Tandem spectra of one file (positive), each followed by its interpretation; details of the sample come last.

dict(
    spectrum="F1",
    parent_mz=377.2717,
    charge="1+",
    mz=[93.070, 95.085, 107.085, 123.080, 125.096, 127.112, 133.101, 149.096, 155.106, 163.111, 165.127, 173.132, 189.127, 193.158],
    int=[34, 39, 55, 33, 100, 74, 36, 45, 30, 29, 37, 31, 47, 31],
    label=["C7H9+", "C7H11+", "C8H11+", "C8H11O+", "C8H13O+", "C8H15O+", "C10H13+", "C10H13O+", "C9H15O2+", "C11H15O+", "C11H17O+", "C13H17+", "C13H17O+", "C13H21O+"]
)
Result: Precursor ion composition C20H41O4S+; no structure assigned. RT 277 s.

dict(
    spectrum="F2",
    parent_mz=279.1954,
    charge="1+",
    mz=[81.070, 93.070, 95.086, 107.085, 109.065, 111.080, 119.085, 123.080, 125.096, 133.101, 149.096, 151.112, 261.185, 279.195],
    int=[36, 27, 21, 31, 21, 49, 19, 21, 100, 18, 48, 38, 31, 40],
    label=["C6H9+", "C7H9+", "C7H11+", "C8H11+", "C7H9O+", "C7H11O+", "C9H11+", "C8H11O+", "C8H13O+", "C10H13+", "C10H13O+", "C10H15O+", "C17H25O2+", "C17H27O3+ precursor"]
)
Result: The ion is C17H27O3+. Estimated probability 1.00. RT 264 s.

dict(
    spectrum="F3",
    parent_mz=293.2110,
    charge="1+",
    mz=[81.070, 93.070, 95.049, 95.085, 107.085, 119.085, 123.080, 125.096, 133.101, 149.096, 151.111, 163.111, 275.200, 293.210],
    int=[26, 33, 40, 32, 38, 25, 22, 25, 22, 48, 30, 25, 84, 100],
    label=["C6H9+", "C7H9+", "C6H7O+", "C7H11+", "C8H11+", "C9H11+", "C8H11O+", "C8H13O+", "C10H13+", "C10H13O+", "C10H15O+", "C11H15O+", "C18H27O2+", "C18H29O3+ precursor"]
)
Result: The ion is C18H29O3+. Estimated probability 1.00. RT 287 s.

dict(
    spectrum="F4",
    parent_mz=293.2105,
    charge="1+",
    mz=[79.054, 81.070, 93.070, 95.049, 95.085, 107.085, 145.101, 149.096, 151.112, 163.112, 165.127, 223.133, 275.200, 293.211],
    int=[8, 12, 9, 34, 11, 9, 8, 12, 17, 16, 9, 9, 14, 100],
    label=["C6H7+", "C6H9+", "C7H9+", "C6H7O+", "C7H11+", "C8H11+", "C11H13+", "C10H13O+", "C10H15O+", "C11H15O+", "C11H17O+", "C13H19O3+", "C18H27O2+", "C18H29O3+ precursor"]
)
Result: The ion is C18H29O3+. Estimated probability 1.00. RT 263 s.

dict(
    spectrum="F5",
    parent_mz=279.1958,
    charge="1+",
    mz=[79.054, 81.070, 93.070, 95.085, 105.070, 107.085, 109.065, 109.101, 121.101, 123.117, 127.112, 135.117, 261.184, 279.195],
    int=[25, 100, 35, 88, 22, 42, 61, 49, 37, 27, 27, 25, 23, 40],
    label=["C6H7+", "C6H9+", "C7H9+", "C7H11+", "C8H9+", "C8H11+", "C7H9O+", "C8H13+", "C9H13+", "C9H15+", "C8H15O+", "C10H15+", "C17H25O2+", "C17H27O3+ precursor"]
)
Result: The ion is C17H27O3+. Estimated probability 0.99. RT 288 s.

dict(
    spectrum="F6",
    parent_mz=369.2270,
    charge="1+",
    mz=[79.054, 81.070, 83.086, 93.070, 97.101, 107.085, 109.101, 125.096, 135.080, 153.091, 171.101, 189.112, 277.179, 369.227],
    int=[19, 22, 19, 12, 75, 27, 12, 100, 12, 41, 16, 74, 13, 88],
    label=["C6H7+", "C6H9+", "C6H11+", "C7H9+", "C7H13+", "C8H11+", "C8H13+", "C8H13O+", "C9H11O+", "C9H13O2+", "C9H15O3+", "C9H17O4+", "C17H25O3+", "C20H33O6+ precursor"]
)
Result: The ion is C20H33O6+. Estimated probability 0.98. RT 267 s.

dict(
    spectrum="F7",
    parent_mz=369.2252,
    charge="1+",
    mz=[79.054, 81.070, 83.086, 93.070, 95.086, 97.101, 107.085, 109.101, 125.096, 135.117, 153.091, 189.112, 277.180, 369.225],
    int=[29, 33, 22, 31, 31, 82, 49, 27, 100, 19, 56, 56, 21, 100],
    label=["C6H7+", "C6H9+", "C6H11+", "C7H9+", "C7H11+", "C7H13+", "C8H11+", "C8H13+", "C8H13O+", "C10H15+", "C9H13O2+", "C9H17O4+", "C17H25O3+", "C20H33O6+ precursor"]
)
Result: The ion is C20H33O6+. Estimated probability 1.00. RT 301 s.

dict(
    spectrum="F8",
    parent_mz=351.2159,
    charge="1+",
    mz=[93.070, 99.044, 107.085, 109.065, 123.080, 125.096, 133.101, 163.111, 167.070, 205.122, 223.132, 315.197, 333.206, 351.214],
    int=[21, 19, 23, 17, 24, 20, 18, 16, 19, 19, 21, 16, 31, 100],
    label=["C7H9+", "C5H7O2+", "C8H11+", "C7H9O+", "C8H11O+", "C8H13O+", "C10H13+", "C11H15O+", "C9H11O3+", "C13H17O2+", "C13H19O3+", "", "C20H29O4+", "C20H31O5+ precursor"]
)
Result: Tentative composition C20H31O5+. Estimated probability 0.75. RT 277 s.

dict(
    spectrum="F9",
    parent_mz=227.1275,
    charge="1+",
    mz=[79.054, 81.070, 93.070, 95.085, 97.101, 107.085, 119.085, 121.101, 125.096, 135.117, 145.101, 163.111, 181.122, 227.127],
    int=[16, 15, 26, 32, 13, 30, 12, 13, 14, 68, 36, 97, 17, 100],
    label=["C6H7+", "C6H9+", "C7H9+", "C7H11+", "C7H13+", "C8H11+", "C9H11+", "C9H13+", "C8H13O+", "C10H15+", "C11H13+", "C11H15O+", "C11H17O2+", "C12H19O4+ precursor"]
)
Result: The ion is C12H19O4+. Estimated probability 1.00. RT 297 s.

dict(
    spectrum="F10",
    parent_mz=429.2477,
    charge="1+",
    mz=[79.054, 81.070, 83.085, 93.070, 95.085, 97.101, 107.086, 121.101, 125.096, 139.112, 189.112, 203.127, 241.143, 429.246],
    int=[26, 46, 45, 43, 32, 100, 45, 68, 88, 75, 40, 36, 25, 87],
    label=["C6H7+", "C6H9+", "C6H11+", "C7H9+", "C7H11+", "C7H13+", "C8H11+", "C9H13+", "C8H13O+", "C9H15O+", "C9H17O4+", "C10H19O4+", "C13H21O4+", "C22H37O8+ precursor"]
)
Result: The ion is C22H37O8+. Possibly formed in the source. Estimated probability 0.98. RT 276 s.

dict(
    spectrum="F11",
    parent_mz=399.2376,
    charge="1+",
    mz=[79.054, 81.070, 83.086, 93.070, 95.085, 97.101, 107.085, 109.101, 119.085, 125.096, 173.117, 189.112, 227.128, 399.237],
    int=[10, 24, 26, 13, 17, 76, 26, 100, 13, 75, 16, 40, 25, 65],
    label=["C6H7+", "C6H9+", "C6H11+", "C7H9+", "C7H11+", "C7H13+", "C8H11+", "C8H13+", "C9H11+", "C8H13O+", "C9H17O3+", "C9H17O4+", "C12H19O4+", "C21H35O7+ precursor"]
)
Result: The ion is C21H35O7+. Estimated probability 0.94. RT 281 s.

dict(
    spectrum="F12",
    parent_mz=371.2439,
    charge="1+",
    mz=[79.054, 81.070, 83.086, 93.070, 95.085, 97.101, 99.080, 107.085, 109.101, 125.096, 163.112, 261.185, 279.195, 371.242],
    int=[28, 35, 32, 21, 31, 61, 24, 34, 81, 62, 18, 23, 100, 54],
    label=["C6H7+", "C6H9+", "C6H11+", "C7H9+", "C7H11+", "C7H13+", "C6H11O+", "C8H11+", "C8H13+", "C8H13O+", "C11H15O+", "C17H25O2+", "C17H27O3+", "C20H35O6+ precursor"]
)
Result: The ion is C20H35O6+. This ion alone may not settle the call. Estimated probability 0.98. RT 267 s.

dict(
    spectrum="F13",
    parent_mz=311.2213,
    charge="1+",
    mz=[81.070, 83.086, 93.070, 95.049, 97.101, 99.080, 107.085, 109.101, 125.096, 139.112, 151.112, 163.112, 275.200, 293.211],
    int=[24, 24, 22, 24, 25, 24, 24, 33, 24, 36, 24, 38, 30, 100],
    label=["C6H9+", "C6H11+", "C7H9+", "C6H7O+", "C7H13+", "C6H11O+", "C8H11+", "C8H13+", "C8H13O+", "C9H15O+", "C10H15O+", "C11H15O+", "C18H27O2+", "C18H29O3+"]
)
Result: The ion is C18H31O4+. Estimated probability 1.00. RT 263 s.

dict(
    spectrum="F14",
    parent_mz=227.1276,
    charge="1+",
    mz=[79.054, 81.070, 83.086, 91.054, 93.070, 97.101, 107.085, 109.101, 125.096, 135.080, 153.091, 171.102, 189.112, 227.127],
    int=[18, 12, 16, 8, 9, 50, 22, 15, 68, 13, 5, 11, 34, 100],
    label=["C6H7+", "C6H9+", "C6H11+", "C7H7+", "C7H9+", "C7H13+", "C8H11+", "C8H13+", "C8H13O+", "C9H11O+", "C9H13O2+", "C9H15O3+", "C9H17O4+", "C12H19O4+ precursor"]
)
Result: The ion is C12H19O4+. Estimated probability 1.00. RT 285 s.

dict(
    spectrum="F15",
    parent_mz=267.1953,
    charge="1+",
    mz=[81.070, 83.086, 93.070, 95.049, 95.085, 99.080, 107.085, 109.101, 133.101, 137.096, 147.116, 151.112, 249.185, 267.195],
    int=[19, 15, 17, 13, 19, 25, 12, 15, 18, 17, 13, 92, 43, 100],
    label=["C6H9+", "C6H11+", "C7H9+", "C6H7O+", "C7H11+", "C6H11O+", "C8H11+", "C8H13+", "C10H13+", "C9H13O+", "C11H15+", "C10H15O+", "C16H25O2+", "C16H27O3+ precursor"]
)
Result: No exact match. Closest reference: FA 18:3;O ([M+H]+ 295.2268), shifted by -28.0313 (-C2H4). So [M+H]+ of C16H26O3. The scaffold is a hypothesis. RT 300 s.

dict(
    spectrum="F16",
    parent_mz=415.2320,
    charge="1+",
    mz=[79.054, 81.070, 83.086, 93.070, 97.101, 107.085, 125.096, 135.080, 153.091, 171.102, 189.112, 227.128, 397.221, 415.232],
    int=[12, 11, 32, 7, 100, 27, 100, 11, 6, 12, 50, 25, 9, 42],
    label=["C6H7+", "C6H9+", "C6H11+", "C7H9+", "C7H13+", "C8H11+", "C8H13O+", "C9H11O+", "C9H13O2+", "C9H15O3+", "C9H17O4+", "C12H19O4+", "C21H33O7+", "C21H35O8+ precursor"]
)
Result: The ion is C21H35O8+. Estimated probability 0.94. RT 262 s.

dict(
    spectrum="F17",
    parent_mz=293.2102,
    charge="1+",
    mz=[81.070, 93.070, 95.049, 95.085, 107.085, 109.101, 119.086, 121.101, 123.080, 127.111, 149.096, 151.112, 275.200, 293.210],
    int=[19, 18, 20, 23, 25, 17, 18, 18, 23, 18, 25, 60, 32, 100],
    label=["C6H9+", "C7H9+", "C6H7O+", "C7H11+", "C8H11+", "C8H13+", "C9H11+", "C9H13+", "C8H11O+", "C8H15O+", "C10H13O+", "C10H15O+", "C18H27O2+", "C18H29O3+ precursor"]
)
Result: The ion is C18H29O3+. Class: Fatty Acyls. Estimated probability 1.00. RT 269 s.

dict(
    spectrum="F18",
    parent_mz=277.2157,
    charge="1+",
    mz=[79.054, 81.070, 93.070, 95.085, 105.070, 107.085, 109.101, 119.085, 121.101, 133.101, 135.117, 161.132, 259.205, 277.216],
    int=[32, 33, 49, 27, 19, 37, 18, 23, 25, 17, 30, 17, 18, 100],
    label=["C6H7+", "C6H9+", "C7H9+", "C7H11+", "C8H9+", "C8H11+", "C8H13+", "C9H11+", "C9H13+", "C10H13+", "C10H15+", "C12H17+", "C18H27O+", "C18H29O2+ precursor"]
)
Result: The ion is C18H29O2+. Estimated probability 1.00. RT 304 s.

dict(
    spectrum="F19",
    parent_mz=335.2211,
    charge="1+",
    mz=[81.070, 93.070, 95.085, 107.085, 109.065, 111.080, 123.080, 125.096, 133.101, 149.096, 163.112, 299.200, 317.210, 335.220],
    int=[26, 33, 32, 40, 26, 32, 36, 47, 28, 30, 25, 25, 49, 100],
    label=["C6H9+", "C7H9+", "C7H11+", "C8H11+", "C7H9O+", "C7H11O+", "C8H11O+", "C8H13O+", "C10H13+", "C10H13O+", "C11H15O+", "C20H27O2+", "C20H29O3+", "C20H31O4+ precursor"]
)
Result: The ion is C20H31O4+. Estimated probability 1.00. RT 298 s.

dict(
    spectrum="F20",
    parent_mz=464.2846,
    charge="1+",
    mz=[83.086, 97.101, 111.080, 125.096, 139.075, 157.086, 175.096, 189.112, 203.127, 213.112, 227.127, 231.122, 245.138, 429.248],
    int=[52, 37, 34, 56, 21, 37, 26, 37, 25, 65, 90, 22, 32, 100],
    label=["C6H11+", "C7H13+", "C7H11O+", "C8H13O+", "C8H11O2+", "C8H13O3+", "C8H15O4+", "C9H17O4+", "C10H19O4+", "C11H17O4+", "C12H19O4+", "C11H19O5+", "C12H21O5+", "C22H37O8+"]
)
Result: Likely formula C22H38O9 ([M+NH4]+, ion C22H42NO9+). Estimated probability 1.00. RT 299 s.

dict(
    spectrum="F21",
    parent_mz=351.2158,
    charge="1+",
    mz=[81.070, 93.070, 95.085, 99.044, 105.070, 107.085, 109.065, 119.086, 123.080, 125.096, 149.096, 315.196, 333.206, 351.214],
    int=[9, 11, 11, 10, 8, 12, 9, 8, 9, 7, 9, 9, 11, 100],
    label=["C6H9+", "C7H9+", "C7H11+", "C5H7O2+", "C8H9+", "C8H11+", "C7H9O+", "C9H11+", "C8H11O+", "C8H13O+", "C10H13O+", "C20H27O3+", "C20H29O4+", "C20H31O5+ precursor"]
)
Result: Tentative composition C20H31O5+. Estimated probability 0.75. RT 264 s.

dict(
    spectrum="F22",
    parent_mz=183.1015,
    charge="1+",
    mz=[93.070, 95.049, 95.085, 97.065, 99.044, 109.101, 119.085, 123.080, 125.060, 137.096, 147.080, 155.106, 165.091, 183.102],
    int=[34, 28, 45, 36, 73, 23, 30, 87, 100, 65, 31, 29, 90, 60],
    label=["C7H9+", "C6H7O+", "C7H11+", "C6H9O+", "C5H7O2+", "C8H13+", "C9H11+", "C8H11O+", "C7H9O2+", "C9H13O+", "C10H11O+", "C9H15O2+", "C10H13O2+", "C10H15O3+ precursor"]
)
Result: The ion is C10H15O3+. Estimated probability 1.00. RT 276 s.

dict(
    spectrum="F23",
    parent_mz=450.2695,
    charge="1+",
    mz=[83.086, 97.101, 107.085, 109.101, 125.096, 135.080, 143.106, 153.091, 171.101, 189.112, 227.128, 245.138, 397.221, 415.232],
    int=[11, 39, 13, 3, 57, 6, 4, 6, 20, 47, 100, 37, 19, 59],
    label=["C6H11+", "C7H13+", "C8H11+", "", "C8H13O+", "C9H11O+", "", "C9H13O2+", "C9H15O3+", "C9H17O4+", "C12H19O4+", "C12H21O5+", "C21H33O7+", "C21H35O8+"]
)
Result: Tentative composition C21H40NO9+. RT 261 s.

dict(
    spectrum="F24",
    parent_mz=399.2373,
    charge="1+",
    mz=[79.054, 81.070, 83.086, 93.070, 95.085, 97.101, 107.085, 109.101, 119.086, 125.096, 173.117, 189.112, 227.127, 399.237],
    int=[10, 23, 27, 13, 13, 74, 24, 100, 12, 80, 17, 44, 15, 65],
    label=["C6H7+", "C6H9+", "C6H11+", "C7H9+", "C7H11+", "C7H13+", "C8H11+", "C8H13+", "C9H11+", "C8H13O+", "C9H17O3+", "C9H17O4+", "C12H19O4+", "C21H35O7+ precursor"]
)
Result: The ion is C21H35O7+. Estimated probability 0.94. RT 275 s.

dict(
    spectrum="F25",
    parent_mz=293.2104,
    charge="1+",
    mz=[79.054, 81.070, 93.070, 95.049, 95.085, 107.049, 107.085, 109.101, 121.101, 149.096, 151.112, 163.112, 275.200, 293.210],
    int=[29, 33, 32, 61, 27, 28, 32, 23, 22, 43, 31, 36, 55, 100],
    label=["C6H7+", "C6H9+", "C7H9+", "C6H7O+", "C7H11+", "C7H7O+", "C8H11+", "C8H13+", "C9H13+", "C10H13O+", "C10H15O+", "C11H15O+", "C18H27O2+", "C18H29O3+ precursor"]
)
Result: The ion is C18H29O3+. Estimated probability 1.00. RT 293 s.

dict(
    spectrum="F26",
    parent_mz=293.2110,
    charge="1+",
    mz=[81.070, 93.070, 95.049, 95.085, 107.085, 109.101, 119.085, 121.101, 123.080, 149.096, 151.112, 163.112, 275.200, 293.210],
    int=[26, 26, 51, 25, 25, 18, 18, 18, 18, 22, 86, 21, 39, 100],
    label=["C6H9+", "C7H9+", "C6H7O+", "C7H11+", "C8H11+", "C8H13+", "C9H11+", "C9H13+", "C8H11O+", "C10H13O+", "C10H15O+", "C11H15O+", "C18H27O2+", "C18H29O3+ precursor"]
)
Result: The ion is C18H29O3+. Estimated probability 1.00. RT 299 s.

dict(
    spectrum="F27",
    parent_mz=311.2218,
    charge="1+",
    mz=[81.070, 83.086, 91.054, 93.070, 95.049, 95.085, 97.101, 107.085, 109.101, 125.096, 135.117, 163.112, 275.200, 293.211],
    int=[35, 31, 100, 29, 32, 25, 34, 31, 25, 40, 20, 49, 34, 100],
    label=["C6H9+", "C6H11+", "C7H7+", "C7H9+", "C6H7O+", "C7H11+", "C7H13+", "C8H11+", "C8H13+", "C8H13O+", "C10H15+", "C11H15O+", "C18H27O2+", "C18H29O3+"]
)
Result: The ion is C18H31O4+. Estimated probability 1.00. RT 293 s.

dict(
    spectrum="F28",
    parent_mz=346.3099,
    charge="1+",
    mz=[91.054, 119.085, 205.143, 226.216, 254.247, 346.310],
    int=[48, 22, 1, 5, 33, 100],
    label=["C7H7+", "C9H11+", "", "C14H28NO+", "C16H32NO+", "C23H40NO+ precursor"]
)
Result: Likely formula C23H40NO ([M]+, ion C23H40NO+). Estimated probability 0.86. RT 296 s.
Possible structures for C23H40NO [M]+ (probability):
- 6% CC(=O)CCCCCCCCCCCC[N+](C)(C)Cc1ccccc1
- 4% CCCCCCCCCCCC(=O)CC[N+](C)(C)Cc1ccccc1 (in silico)
- 3% CCCCCCCCC(=O)CCCCC[N+](C)(C)Cc1ccccc1 (in silico)
- 87% none of these

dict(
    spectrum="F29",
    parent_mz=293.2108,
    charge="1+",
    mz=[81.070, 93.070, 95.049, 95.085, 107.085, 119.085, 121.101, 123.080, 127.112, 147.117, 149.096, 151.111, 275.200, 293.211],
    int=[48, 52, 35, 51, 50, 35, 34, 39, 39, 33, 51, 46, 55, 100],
    label=["C6H9+", "C7H9+", "C6H7O+", "C7H11+", "C8H11+", "C9H11+", "C9H13+", "C8H11O+", "C8H15O+", "C11H15+", "C10H13O+", "C10H15O+", "C18H27O2+", "C18H29O3+ precursor"]
)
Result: The ion is C18H29O3+. Estimated probability 1.00. RT 275 s.

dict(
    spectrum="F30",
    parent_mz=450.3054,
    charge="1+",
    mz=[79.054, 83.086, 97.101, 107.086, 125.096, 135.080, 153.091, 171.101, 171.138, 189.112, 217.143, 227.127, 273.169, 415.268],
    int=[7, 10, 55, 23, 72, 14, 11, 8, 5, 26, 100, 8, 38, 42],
    label=["C6H7+", "C6H11+", "C7H13+", "C8H11+", "C8H13O+", "C9H11O+", "C9H13O2+", "C9H15O3+", "C10H19O2+", "C9H17O4+", "C11H21O4+", "C12H19O4+", "C14H25O5+", "C22H39O7+"]
)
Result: The ion is C22H44NO8+. Estimated probability 0.98. RT 302 s.

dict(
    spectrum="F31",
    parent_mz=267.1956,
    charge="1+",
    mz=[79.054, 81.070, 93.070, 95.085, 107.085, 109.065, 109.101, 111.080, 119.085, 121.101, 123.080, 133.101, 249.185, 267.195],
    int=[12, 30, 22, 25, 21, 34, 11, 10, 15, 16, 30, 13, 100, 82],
    label=["C6H7+", "C6H9+", "C7H9+", "C7H11+", "C8H11+", "C7H9O+", "C8H13+", "", "C9H11+", "C9H13+", "C8H11O+", "C10H13+", "C16H25O2+", "C16H27O3+ precursor"]
)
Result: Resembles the [M+H]+ spectrum of 8-[3-oxo-2-[(E)-pent-2-enyl]cyclopenten-1-yl]octanoic acid (CCC=CCC1=C(CCCCCCCC(=O)O)CCC1=O, m/z 293.2111); the precursor differs by -C2H2. Formula C16H26O3, [M+H]+. Likely change: C2H2 fewer. The formula is firmer than the structure. RT 291 s.

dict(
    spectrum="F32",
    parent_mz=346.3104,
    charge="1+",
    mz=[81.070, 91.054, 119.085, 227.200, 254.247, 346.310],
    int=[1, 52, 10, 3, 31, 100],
    label=["", "C7H7+", "C9H11+", "", "C16H32NO+", "C23H40NO+ precursor"]
)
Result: Likely formula C23H40NO ([M]+, ion C23H40NO+). Class: Benzene and substituted derivatives. Estimated probability 0.87. RT 302 s.
Possible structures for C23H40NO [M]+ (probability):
- 6% CC(=O)CCCCCCCCCCCC[N+](C)(C)Cc1ccccc1
- 4% CCCCCCCCCCCC(=O)CC[N+](C)(C)Cc1ccccc1 (in silico)
- 3% CCCCCCCCC(=O)CCCCC[N+](C)(C)Cc1ccccc1 (in silico)
- 87% none of these

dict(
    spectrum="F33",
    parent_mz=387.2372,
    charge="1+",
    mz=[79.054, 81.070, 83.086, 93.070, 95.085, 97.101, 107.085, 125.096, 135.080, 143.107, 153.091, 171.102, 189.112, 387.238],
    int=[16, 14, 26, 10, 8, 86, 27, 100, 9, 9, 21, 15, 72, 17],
    label=["C6H7+", "C6H9+", "C6H11+", "C7H9+", "C7H11+", "C7H13+", "C8H11+", "C8H13O+", "C9H11O+", "C8H15O2+", "C9H13O2+", "C9H15O3+", "C9H17O4+", "C20H35O7+ precursor"]
)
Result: Likely formula C20H34O7 ([M+H]+, ion C20H35O7+). Estimated probability 0.93. RT 264 s.
Possible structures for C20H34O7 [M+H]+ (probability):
- 14% CCOC(=O)CCCCCCCC(=O)OC(=O)CCCCCCCC(=O)O (in silico)
- 86% none of these

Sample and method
Source given for the study: Homo sapiens
Instrument: Q Exactive
Setting: house
Extract: ethanol
Material: surface swab
Title: Homechem LCMS data
